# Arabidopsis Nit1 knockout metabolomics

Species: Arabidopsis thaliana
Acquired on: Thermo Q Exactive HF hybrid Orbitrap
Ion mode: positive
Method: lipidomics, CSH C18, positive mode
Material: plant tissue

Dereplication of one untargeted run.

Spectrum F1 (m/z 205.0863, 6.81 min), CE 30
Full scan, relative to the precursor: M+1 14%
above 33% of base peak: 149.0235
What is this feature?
Composition C12H13O3+; not identified further. (p = 1.00).
Fragment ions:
- 149.0235: C8H5O3+
Candidates, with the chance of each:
- 0.10 Monobutyl phthalate, CCCCOC(=O)c1ccccc1C(=O)O as [M+H-H2O]+
- 0.03 4-acetyl-2-prop-2-enoxybenzaldehyde, C=CCOc1cc(C(C)=O)ccc1C=O as [M+H]+
- 0.87 something else

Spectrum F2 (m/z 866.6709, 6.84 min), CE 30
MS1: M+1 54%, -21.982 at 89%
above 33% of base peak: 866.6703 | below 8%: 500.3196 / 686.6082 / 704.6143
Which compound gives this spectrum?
Likely formula C48H93NO10 ([M+Na]+, ion C48H93NNaO10+). (p = 0.97).
Fragment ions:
- 500.3196: C24H47NNaO8+
- 686.6082: C42H81NNaO4+
- 866.6703: C48H93NNaO10+ (precursor)

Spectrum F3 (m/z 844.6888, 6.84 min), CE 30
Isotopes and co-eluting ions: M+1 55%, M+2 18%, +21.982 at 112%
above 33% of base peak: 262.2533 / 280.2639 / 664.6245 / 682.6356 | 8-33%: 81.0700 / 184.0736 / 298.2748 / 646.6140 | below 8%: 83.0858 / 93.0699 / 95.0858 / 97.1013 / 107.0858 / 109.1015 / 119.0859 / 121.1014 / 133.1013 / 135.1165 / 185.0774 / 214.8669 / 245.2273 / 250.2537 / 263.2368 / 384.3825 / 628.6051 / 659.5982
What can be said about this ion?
Level 3: related to HexCer 42:0;O4, with -H2 (-2.0157 Da). 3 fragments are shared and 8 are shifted. That gives C48H93NO10 ([M+H]+). Treat the relationship as a lead only.
Fragment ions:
- 184.0736: C9H12O4+•
- 262.2533: C18H32N+
- 263.2368: C18H31O+
- 280.2639: C18H34NO+
- 298.2748: C18H36NO2+
- 646.6140: C42H80NO3+
- 664.6245: C42H82NO4+

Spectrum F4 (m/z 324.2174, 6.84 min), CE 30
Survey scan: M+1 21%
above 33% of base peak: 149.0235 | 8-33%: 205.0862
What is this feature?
Composition C18H30NO4+; not identified further. (p = 0.92).
Fragment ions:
- 149.0235: C8H5O3+
Candidates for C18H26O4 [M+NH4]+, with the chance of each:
- 0.10 Dipentyl phthalate, CCCCCOC(=O)c1ccccc1C(=O)OCCCCC
- 0.90 something else

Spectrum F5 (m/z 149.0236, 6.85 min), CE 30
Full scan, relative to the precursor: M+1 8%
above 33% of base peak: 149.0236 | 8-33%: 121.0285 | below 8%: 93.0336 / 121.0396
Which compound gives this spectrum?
Composition C8H5O3+; not identified further. (p = 1.00).
Fragment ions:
- 93.0336: C6H5O+
- 121.0285: C7H5O2+
- 149.0236: C8H5O3+ (precursor)

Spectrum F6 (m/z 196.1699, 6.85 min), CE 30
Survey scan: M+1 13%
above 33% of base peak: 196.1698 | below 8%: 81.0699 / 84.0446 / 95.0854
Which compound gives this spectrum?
Composition C12H22NO+; not identified further. (p = 1.00).
Fragment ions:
- 81.0699: C6H9+
- 84.0446: C4H6NO+
- 95.0854: C7H11+
- 196.1698: C12H22NO+ (precursor)

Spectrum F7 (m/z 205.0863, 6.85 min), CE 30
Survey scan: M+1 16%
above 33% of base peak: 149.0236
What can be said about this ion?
Composition C12H13O3+; not identified further. May be an in-source fragment. (p = 1.00).
Fragment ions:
- 149.0236: C8H5O3+

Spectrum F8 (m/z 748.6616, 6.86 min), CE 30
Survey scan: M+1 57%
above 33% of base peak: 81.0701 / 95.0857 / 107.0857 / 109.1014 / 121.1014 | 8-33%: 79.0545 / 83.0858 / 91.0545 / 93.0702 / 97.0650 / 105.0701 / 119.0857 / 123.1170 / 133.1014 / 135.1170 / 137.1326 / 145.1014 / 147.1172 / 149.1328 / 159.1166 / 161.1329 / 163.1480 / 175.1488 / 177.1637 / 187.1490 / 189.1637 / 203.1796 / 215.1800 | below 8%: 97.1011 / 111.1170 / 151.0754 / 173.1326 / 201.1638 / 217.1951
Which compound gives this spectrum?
Tentative composition C50H86NO3+. (p = 0.58).
Fragment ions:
- 79.0545: C6H7+
- 81.0701: C6H9+
- 83.0858: C6H11+
- 91.0545: C7H7+
- 93.0702: C7H9+
- 95.0857: C7H11+
- 97.0650: C6H9O+
- 97.1011: C7H13+
- 105.0701: C8H9+
- 107.0857: C8H11+
- 109.1014: C8H13+
- 111.1170: C8H15+
- 119.0857: C9H11+
- 123.1170: C9H15+
- 133.1014: C10H13+
- 135.1170: C10H15+
- 137.1326: C10H17+
- 145.1014: C11H13+
- 147.1172: C11H15+
- 149.1328: C11H17+
- 151.0754: C9H11O2+
- 159.1166: C12H15+
- 161.1329: C12H17+
- 163.1480: C12H19+
- 173.1326: C13H17+
- 175.1488: C13H19+
- 177.1637: C13H21+
- 187.1490: C14H19+
- 189.1637: C14H21+
- 201.1638: C15H21+
- 203.1796: C15H23+
- 215.1800: C16H23+
- 217.1951: C16H25+
